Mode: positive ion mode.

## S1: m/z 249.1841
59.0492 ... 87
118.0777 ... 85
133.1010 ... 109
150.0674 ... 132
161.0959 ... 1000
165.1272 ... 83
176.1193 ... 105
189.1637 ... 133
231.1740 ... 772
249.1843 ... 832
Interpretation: The ion is C16H25O2+. Confidence 1.00. Retention time: 77 s.
Assigned peaks: 59.0492 C3H7O+ | 133.1010 C10H13+ | 161.0959 C11H13O+ loss of C5H12O | 165.1272 C11H17O+ loss of C5H8O | 189.1637 C14H21+ loss of C2H4O2 | 231.1740 C16H23O+ loss of H2O | 249.1843 C16H25O2+ precursor

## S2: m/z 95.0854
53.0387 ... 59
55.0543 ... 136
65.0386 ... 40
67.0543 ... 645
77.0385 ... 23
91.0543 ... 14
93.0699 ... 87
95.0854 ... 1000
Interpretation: The ion is C7H11+. Confidence 1.00. Retention time: 79 s.
Assigned peaks: 53.0387 C4H5+ loss of C3H6 | 55.0543 C4H7+ loss of C3H4 | 65.0386 C5H5+ loss of C2H6 | 67.0543 C5H7+ loss of C2H4 | 95.0854 C7H11+ precursor
Candidates for C7H12O [M+H-H2O]+, with the chance of each: 2E,4Z-Heptadien-1-ol, CCC=CC=CCO 0.11 | none of these 0.89

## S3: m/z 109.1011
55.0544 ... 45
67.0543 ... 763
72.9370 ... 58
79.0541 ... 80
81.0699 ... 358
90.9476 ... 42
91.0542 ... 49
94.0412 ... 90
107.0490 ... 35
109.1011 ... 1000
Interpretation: The ion is C8H13+. Confidence 1.00. Retention time: 79 s.
Assigned peaks: 55.0544 C4H7+ loss of C4H6 | 67.0543 C5H7+ loss of C3H6 | 79.0541 C6H7+ loss of C2H6 | 81.0699 C6H9+ loss of C2H4 | 109.1011 C8H13+ precursor

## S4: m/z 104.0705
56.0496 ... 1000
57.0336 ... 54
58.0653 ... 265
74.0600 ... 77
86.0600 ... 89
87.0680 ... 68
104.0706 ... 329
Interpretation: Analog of threonine (CC(O)C(N)C(=O)O); mass difference -15.9949, -O. Likely C4H9NO2, observed as [M+H]+. Likely change: one oxygen fewer (a deoxy form). The link is tentative. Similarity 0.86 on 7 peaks. Retention time: 84 s.
Assigned peaks: 56.0496 C3H6N+ loss of CH4O2 | 57.0336 C3H5O+ loss of CH5NO | 58.0653 C3H8N+ loss of CH2O2 | 74.0600 C3H8NO+ loss of CH2O | 86.0600 C4H8NO+ loss of H2O | 104.0706 C4H10NO2+ precursor

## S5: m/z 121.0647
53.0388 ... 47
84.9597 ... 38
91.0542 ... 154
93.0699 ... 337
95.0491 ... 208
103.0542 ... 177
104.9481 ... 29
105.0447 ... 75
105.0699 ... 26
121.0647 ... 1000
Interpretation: The ion is C8H9O+. Confidence 1.00. Retention time: 85 s.
Assigned peaks: 53.0388 C4H5+ loss of C4H4O | 91.0542 C7H7+ loss of CH2O | 93.0699 C7H9+ loss of CO | 95.0491 C6H7O+ loss of C2H2 | 103.0542 C8H7+ loss of H2O | 121.0647 C8H9O+ precursor

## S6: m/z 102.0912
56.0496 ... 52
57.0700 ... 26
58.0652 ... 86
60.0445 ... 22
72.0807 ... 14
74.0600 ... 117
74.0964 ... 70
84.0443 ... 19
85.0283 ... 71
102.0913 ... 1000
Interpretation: The ion is C5H12NO+. Likely class: Carboxylic acids and derivatives. Confidence 1.00. Retention time: 86 s.
Assigned peaks: 56.0496 C3H6N+ loss of C2H6O | 57.0700 C4H9+ loss of CH3NO | 58.0652 C3H8N+ loss of C2H4O | 60.0445 C2H6NO+ loss of C3H6 | 72.0807 C4H10N+ loss of CH2O | 74.0600 C3H8NO+ loss of C2H4 | 74.0964 C4H12N+ loss of CO | 102.0913 C5H12NO+ precursor

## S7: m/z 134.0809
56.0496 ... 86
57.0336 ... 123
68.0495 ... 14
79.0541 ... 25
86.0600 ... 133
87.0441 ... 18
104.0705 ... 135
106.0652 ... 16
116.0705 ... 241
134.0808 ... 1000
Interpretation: No confident match or formula. Retention time: 86 s.

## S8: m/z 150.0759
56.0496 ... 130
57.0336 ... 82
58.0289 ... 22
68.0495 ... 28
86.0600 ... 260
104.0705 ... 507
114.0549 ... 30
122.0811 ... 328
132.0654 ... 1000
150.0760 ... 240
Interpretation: C5H12NO4+; most likely C5H11NO4 as [M+H]+. No structure assigned. Likely class: Carboxylic acids and derivatives. Confidence 0.99. Retention time: 86 s.
Assigned peaks: 56.0496 C3H6N+ loss of C2H6O4 | 57.0336 C3H5O+ loss of C2H7NO3 | 86.0600 C4H8NO+ loss of CH2O2 + H2O | 104.0705 C4H10NO2+ loss of CH2O2 | 122.0811 C4H12NO3+ loss of CO | 132.0654 C5H10NO3+ loss of H2O | 150.0760 C5H12NO4+ precursor
Candidates for C5H11NO4 [M+H]+, with the chance of each: N-[1,3-dihydroxy-2-(hydroxymethyl)propan-2-yl]formamide, O=CNC(CO)(CO)CO 0.48 | N-(2,3,4-trihydroxybutyl)formamide, O=CNCC(O)C(O)CO 0.10 | none of these 0.42

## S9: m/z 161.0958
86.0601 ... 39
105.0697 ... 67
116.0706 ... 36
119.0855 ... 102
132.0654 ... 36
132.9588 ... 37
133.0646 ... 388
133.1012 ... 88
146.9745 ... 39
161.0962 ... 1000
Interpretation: The ion is C11H13O+. Confidence 1.00. Retention time: 87 s.
Assigned peaks: 105.0697 C8H9+ loss of C3H4O | 119.0855 C9H11+ loss of C2H2O | 133.0646 C9H9O+ loss of C2H4 | 133.1012 C10H13+ loss of CO | 161.0962 C11H13O+ precursor

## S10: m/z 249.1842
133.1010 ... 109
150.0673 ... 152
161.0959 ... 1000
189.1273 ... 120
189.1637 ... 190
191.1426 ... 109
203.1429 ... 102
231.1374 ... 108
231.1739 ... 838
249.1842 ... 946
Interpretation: The ion is C16H25O2+. Confidence 1.00. Retention time: 88 s.
Assigned peaks: 133.1010 C10H13+ | 161.0959 C11H13O+ loss of C5H12O | 189.1273 C13H17O+ loss of C3H8O | 189.1637 C14H21+ loss of C2H4O2 | 191.1426 C13H19O+ loss of C3H6O | 203.1429 C14H19O+ loss of C2H6O | 231.1739 C16H23O+ loss of H2O | 249.1842 C16H25O2+ precursor

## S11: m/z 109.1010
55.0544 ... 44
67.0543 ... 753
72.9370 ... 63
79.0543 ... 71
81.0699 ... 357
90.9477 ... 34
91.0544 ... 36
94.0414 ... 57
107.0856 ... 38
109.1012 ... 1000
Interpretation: The ion is C8H13+. Confidence 1.00. Retention time: 91 s.
Assigned peaks: 55.0544 C4H7+ loss of C4H6 | 67.0543 C5H7+ loss of C3H6 | 79.0543 C6H7+ loss of C2H6 | 81.0699 C6H9+ loss of C2H4 | 109.1012 C8H13+ precursor

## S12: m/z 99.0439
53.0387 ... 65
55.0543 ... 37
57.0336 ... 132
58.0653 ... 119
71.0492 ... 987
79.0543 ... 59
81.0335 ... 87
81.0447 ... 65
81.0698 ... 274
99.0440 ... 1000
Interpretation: The ion is C5H7O2+. Confidence 1.00. Retention time: 91 s.
Assigned peaks: 53.0387 C4H5+ loss of CH2O2 | 57.0336 C3H5O+ loss of C2H2O | 71.0492 C4H7O+ loss of CO | 81.0335 C5H5O+ loss of H2O | 99.0440 C5H7O2+ precursor
Candidates, with the chance of each: Levulinic acid, CC(=O)CCC(=O)O as [M+H-H2O]+ 0.30 | 2-methylbut-2-enedial, CC(C=O)=CC=O as [M+H]+ 0.05 | alpha-Angelica lactone, CC1=CCC(=O)O1 as [M+H]+ 0.03 | none of these 0.62

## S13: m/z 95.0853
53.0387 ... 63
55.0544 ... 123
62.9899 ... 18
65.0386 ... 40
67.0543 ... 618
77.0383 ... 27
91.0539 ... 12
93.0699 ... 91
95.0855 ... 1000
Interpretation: The ion is C7H11+. Confidence 1.00. Retention time: 91 s.
Assigned peaks: 53.0387 C4H5+ loss of C3H6 | 55.0544 C4H7+ loss of C3H4 | 65.0386 C5H5+ loss of C2H6 | 67.0543 C5H7+ loss of C2H4 | 95.0855 C7H11+ precursor
Candidates for C7H12O [M+H-H2O]+, with the chance of each: 2E,4Z-Heptadien-1-ol, CCC=CC=CCO 0.11 | none of these 0.89

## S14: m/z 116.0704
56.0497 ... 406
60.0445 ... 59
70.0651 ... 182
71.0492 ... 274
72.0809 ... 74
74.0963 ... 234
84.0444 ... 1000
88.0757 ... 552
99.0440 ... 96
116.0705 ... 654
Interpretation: C5H10NO2+; most likely C5H9NO2 as [M+H]+. No structure assigned. Confidence 0.91. Retention time: 92 s.
Assigned peaks: 56.0497 C3H6N+ loss of C2H4O2 | 60.0445 C2H6NO+ loss of C3H4O | 70.0651 C4H8N+ loss of CH2O2 | 71.0492 C4H7O+ loss of CH3NO | 72.0809 C4H10N+ loss of CO2 | 84.0444 C4H6NO+ loss of CH4O | 88.0757 C4H10NO+ loss of CO | 99.0440 C5H7O2+ loss of NH3 | 116.0705 C5H10NO2+ precursor

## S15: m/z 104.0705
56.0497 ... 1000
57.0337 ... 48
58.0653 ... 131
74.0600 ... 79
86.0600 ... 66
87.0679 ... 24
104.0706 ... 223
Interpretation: The ion is C4H10NO2+. Confidence 1.00. Retention time: 95 s.
Assigned peaks: 56.0497 C3H6N+ loss of CH4O2 | 57.0337 C3H5O+ loss of CH5NO | 58.0653 C3H8N+ loss of CH2O2 | 74.0600 C3H8NO+ loss of CH2O | 86.0600 C4H8NO+ loss of H2O | 104.0706 C4H10NO2+ precursor

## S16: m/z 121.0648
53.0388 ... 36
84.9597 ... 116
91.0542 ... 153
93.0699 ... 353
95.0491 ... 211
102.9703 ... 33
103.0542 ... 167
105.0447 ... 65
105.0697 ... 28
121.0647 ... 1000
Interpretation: The ion is C8H9O+. May be an in-source fragment. Confidence 1.00. Retention time: 96 s.
Assigned peaks: 53.0388 C4H5+ loss of C4H4O | 91.0542 C7H7+ loss of CH2O | 93.0699 C7H9+ loss of CO | 95.0491 C6H7O+ loss of C2H2 | 103.0542 C8H7+ loss of H2O | 121.0647 C8H9O+ precursor

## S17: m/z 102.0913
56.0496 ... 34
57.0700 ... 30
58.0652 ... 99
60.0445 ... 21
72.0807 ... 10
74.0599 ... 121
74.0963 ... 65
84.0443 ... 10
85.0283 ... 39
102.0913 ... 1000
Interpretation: The ion is C5H12NO+. Likely class: Carboxylic acids and derivatives. Confidence 1.00. Retention time: 97 s.
Assigned peaks: 56.0496 C3H6N+ loss of C2H6O | 57.0700 C4H9+ loss of CH3NO | 58.0652 C3H8N+ loss of C2H4O | 60.0445 C2H6NO+ loss of C3H6 | 72.0807 C4H10N+ loss of CH2O | 74.0599 C3H8NO+ loss of C2H4 | 74.0963 C4H12N+ loss of CO | 102.0913 C5H12NO+ precursor

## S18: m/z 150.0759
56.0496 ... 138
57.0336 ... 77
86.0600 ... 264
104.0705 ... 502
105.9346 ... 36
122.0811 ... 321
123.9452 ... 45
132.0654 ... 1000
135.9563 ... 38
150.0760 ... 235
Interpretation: C5H12NO4+; most likely C5H11NO4 as [M+H]+. No structure assigned. Confidence 0.99. Retention time: 97 s.
Assigned peaks: 56.0496 C3H6N+ loss of C2H6O4 | 57.0336 C3H5O+ loss of C2H7NO3 | 86.0600 C4H8NO+ loss of CH2O2 + H2O | 104.0705 C4H10NO2+ loss of CH2O2 | 122.0811 C4H12NO3+ loss of CO | 132.0654 C5H10NO3+ loss of H2O | 150.0760 C5H12NO4+ precursor
Candidates for C5H11NO4 [M+H]+, with the chance of each: N-[1,3-dihydroxy-2-(hydroxymethyl)propan-2-yl]formamide, O=CNC(CO)(CO)CO 0.24 | N-(2,3,4-trihydroxybutyl)formamide, O=CNCC(O)C(O)CO 0.06 | none of these 0.70

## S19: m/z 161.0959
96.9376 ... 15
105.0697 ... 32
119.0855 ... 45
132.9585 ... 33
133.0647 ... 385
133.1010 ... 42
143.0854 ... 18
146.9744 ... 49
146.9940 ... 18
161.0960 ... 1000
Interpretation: The ion is C11H13O+. Confidence 1.00. Retention time: 98 s.
Assigned peaks: 105.0697 C8H9+ loss of C3H4O | 119.0855 C9H11+ loss of C2H2O | 133.0647 C9H9O+ loss of C2H4 | 133.1010 C10H13+ loss of CO | 143.0854 C11H11+ loss of H2O | 161.0960 C11H13O+ precursor

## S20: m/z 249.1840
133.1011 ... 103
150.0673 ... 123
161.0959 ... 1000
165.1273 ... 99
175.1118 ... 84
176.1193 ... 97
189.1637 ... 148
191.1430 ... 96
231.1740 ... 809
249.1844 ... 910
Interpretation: The ion is C16H25O2+. Confidence 1.00. Retention time: 98 s.
Assigned peaks: 133.1011 C10H13+ | 161.0959 C11H13O+ loss of C5H12O | 165.1273 C11H17O+ loss of C5H8O | 175.1118 C12H15O+ loss of C4H10O | 189.1637 C14H21+ loss of C2H4O2 | 191.1430 C13H19O+ loss of C3H6O | 231.1740 C16H23O+ loss of H2O | 249.1844 C16H25O2+ precursor

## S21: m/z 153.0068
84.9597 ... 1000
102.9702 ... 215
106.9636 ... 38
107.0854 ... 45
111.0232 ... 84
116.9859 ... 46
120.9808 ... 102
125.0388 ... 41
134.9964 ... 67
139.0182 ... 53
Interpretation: Unassigned. Retention time: 99 s.

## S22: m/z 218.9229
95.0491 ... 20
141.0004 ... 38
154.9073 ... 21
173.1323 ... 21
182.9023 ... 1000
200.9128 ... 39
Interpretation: No annotation. Retention time: 101 s.

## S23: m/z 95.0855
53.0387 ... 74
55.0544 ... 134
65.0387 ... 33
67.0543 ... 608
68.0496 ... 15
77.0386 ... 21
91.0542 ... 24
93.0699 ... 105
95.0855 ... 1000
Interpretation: The ion is C7H11+. Confidence 1.00. Retention time: 103 s.
Assigned peaks: 53.0387 C4H5+ loss of C3H6 | 55.0544 C4H7+ loss of C3H4 | 65.0387 C5H5+ loss of C2H6 | 67.0543 C5H7+ loss of C2H4 | 95.0855 C7H11+ precursor
Candidates for C7H12O [M+H-H2O]+, with the chance of each: 2E,4Z-Heptadien-1-ol, CCC=CC=CCO 0.11 | none of these 0.89

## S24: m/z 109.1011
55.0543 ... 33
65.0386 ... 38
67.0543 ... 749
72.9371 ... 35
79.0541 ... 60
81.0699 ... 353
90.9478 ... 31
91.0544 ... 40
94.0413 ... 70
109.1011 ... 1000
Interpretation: The ion is C8H13+. Confidence 1.00. Retention time: 103 s.
Assigned peaks: 55.0543 C4H7+ loss of C4H6 | 65.0386 C5H5+ loss of C3H8 | 67.0543 C5H7+ loss of C3H6 | 79.0541 C6H7+ loss of C2H6 | 81.0699 C6H9+ loss of C2H4 | 109.1011 C8H13+ precursor

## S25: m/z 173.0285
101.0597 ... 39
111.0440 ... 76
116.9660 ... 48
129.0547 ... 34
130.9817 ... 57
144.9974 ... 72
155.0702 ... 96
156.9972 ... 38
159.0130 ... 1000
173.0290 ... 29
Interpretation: Unassigned. Retention time: 106 s.

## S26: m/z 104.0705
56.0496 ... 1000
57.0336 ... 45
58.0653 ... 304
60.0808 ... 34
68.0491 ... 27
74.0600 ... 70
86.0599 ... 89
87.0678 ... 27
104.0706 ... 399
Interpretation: The ion is C4H10NO2+. Confidence 1.00. Retention time: 106 s.
Assigned peaks: 56.0496 C3H6N+ loss of CH4O2 | 57.0336 C3H5O+ loss of CH5NO | 58.0653 C3H8N+ loss of CH2O2 | 74.0600 C3H8NO+ loss of CH2O | 86.0599 C4H8NO+ loss of H2O | 104.0706 C4H10NO2+ precursor

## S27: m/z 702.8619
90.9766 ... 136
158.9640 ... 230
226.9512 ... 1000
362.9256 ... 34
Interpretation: Unassigned. Retention time: 108 s.

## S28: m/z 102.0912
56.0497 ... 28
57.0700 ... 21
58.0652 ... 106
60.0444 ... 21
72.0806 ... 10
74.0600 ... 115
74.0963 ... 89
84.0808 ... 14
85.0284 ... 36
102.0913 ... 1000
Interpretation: The ion is C5H12NO+. Confidence 1.00. Retention time: 108 s.
Assigned peaks: 56.0497 C3H6N+ loss of C2H6O | 57.0700 C4H9+ loss of CH3NO | 58.0652 C3H8N+ loss of C2H4O | 60.0444 C2H6NO+ loss of C3H6 | 72.0806 C4H10N+ loss of CH2O | 74.0600 C3H8NO+ loss of C2H4 | 74.0963 C4H12N+ loss of CO | 84.0808 C5H10N+ loss of H2O | 102.0913 C5H12NO+ precursor

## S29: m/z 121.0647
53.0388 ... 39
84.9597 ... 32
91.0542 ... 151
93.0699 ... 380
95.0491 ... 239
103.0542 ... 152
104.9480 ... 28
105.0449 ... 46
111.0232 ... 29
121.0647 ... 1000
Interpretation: The ion is C8H9O+. Confidence 1.00. Retention time: 109 s.
Assigned peaks: 53.0388 C4H5+ loss of C4H4O | 91.0542 C7H7+ loss of CH2O | 93.0699 C7H9+ loss of CO | 95.0491 C6H7O+ loss of C2H2 | 103.0542 C8H7+ loss of H2O | 121.0647 C8H9O+ precursor

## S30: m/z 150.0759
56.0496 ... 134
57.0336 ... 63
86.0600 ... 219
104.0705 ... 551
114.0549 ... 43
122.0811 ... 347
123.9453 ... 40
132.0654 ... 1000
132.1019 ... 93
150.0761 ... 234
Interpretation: C5H12NO4+; most likely C5H11NO4 as [M+H]+. No structure assigned. Confidence 0.97. Retention time: 109 s.
Assigned peaks: 56.0496 C3H6N+ loss of C2H6O4 | 57.0336 C3H5O+ loss of C2H7NO3 | 86.0600 C4H8NO+ loss of CH2O2 + H2O | 104.0705 C4H10NO2+ loss of CH2O2 | 114.0549 C5H8NO2+ loss of 2 H2O | 122.0811 C4H12NO3+ loss of CO | 132.0654 C5H10NO3+ loss of H2O | 150.0761 C5H12NO4+ precursor
Candidates for C5H11NO4 [M+H]+, with the chance of each: N-[1,3-dihydroxy-2-(hydroxymethyl)propan-2-yl]formamide, O=CNC(CO)(CO)CO 0.23 | N-(2,3,4-trihydroxybutyl)formamide, O=CNCC(O)C(O)CO 0.06 | none of these 0.71

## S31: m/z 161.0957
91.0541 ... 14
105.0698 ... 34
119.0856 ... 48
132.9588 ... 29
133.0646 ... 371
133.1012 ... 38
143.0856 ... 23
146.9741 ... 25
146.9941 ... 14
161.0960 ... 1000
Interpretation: The ion is C11H13O+. Confidence 1.00. Retention time: 110 s.
Assigned peaks: 105.0698 C8H9+ loss of C3H4O | 119.0856 C9H11+ loss of C2H2O | 133.0646 C9H9O+ loss of C2H4 | 133.1012 C10H13+ loss of CO | 143.0856 C11H11+ loss of H2O | 161.0960 C11H13O+ precursor

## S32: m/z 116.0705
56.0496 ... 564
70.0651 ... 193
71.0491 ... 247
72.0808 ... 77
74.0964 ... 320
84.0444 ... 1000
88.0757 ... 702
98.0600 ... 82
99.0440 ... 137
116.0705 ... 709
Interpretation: C5H10NO2+; most likely C5H9NO2 as [M+H]+. No structure assigned. Confidence 0.91. Retention time: 111 s.
Assigned peaks: 56.0496 C3H6N+ loss of C2H4O2 | 70.0651 C4H8N+ loss of CH2O2 | 71.0491 C4H7O+ loss of CH3NO | 72.0808 C4H10N+ loss of CO2 | 84.0444 C4H6NO+ loss of CH4O | 88.0757 C4H10NO+ loss of CO | 98.0600 C5H8NO+ loss of H2O | 99.0440 C5H7O2+ loss of NH3 | 116.0705 C5H10NO2+ precursor

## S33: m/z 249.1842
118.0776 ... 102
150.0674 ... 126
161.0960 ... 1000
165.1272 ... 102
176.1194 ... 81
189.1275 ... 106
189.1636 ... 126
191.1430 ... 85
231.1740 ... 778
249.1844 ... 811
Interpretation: The ion is C16H25O2+. Confidence 1.00. Retention time: 112 s.
Assigned peaks: 161.0960 C11H13O+ loss of C5H12O | 165.1272 C11H17O+ loss of C5H8O | 189.1275 C13H17O+ loss of C3H8O | 189.1636 C14H21+ loss of C2H4O2 | 191.1430 C13H19O+ loss of C3H6O | 231.1740 C16H23O+ loss of H2O | 249.1844 C16H25O2+ precursor

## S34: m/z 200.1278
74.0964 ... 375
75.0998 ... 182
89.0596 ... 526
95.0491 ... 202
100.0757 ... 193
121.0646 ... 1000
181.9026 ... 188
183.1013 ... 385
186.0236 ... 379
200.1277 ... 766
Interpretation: The ion is C10H18NO3+. Likely class: Phenol ethers. Confidence 0.99. Retention time: 112 s.
Assigned peaks: 89.0596 C4H9O2+ | 95.0491 C6H7O+ | 121.0646 C8H9O+ loss of C2H9NO2 | 183.1013 C10H15O3+ loss of NH3 | 200.1277 C10H18NO3+ precursor

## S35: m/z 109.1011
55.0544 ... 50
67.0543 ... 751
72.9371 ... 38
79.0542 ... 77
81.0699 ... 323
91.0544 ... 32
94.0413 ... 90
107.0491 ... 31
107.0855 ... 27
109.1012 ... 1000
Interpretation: The ion is C8H13+. Confidence 1.00. Retention time: 115 s.
Assigned peaks: 55.0544 C4H7+ loss of C4H6 | 67.0543 C5H7+ loss of C3H6 | 79.0542 C6H7+ loss of C2H6 | 81.0699 C6H9+ loss of C2H4 | 109.1012 C8H13+ precursor

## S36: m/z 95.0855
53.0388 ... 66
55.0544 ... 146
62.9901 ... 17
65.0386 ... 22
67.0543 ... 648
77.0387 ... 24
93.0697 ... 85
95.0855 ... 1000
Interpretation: The ion is C7H11+. Confidence 1.00. Retention time: 115 s.
Assigned peaks: 53.0388 C4H5+ loss of C3H6 | 55.0544 C4H7+ loss of C3H4 | 67.0543 C5H7+ loss of C2H4 | 95.0855 C7H11+ precursor
Candidates for C7H12O [M+H-H2O]+, with the chance of each: 2E,4Z-Heptadien-1-ol, CCC=CC=CCO 0.11 | none of these 0.89

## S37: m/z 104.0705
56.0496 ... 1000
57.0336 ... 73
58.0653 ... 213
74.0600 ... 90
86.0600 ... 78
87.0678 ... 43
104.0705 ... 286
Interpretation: The ion is C4H10NO2+. Confidence 1.00. Retention time: 118 s.
Assigned peaks: 56.0496 C3H6N+ loss of CH4O2 | 57.0336 C3H5O+ loss of CH5NO | 58.0653 C3H8N+ loss of CH2O2 | 74.0600 C3H8NO+ loss of CH2O | 86.0600 C4H8NO+ loss of H2O | 104.0705 C4H10NO2+ precursor

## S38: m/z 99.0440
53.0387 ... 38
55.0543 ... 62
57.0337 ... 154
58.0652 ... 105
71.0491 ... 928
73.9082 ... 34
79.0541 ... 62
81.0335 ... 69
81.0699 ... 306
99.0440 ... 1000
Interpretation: The ion is C5H7O2+. Confidence 1.00. Retention time: 119 s.
Assigned peaks: 53.0387 C4H5+ loss of CH2O2 | 55.0543 C4H7+ loss of CO2 | 57.0337 C3H5O+ loss of C2H2O | 71.0491 C4H7O+ loss of CO | 81.0335 C5H5O+ loss of H2O | 99.0440 C5H7O2+ precursor
Candidates, with the chance of each: Levulinic acid, CC(=O)CCC(=O)O as [M+H-H2O]+ 0.30 | 2-methylbut-2-enedial, CC(C=O)=CC=O as [M+H]+ 0.05 | alpha-Angelica lactone, CC1=CCC(=O)O1 as [M+H]+ 0.03 | none of these 0.62

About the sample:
Mass spectrometer: Q Exactive HF
Method: LC-HRMS Q Exactive HF, positive mode
Material: river surface water
Setting: river, Luxembourg monitoring
Extract: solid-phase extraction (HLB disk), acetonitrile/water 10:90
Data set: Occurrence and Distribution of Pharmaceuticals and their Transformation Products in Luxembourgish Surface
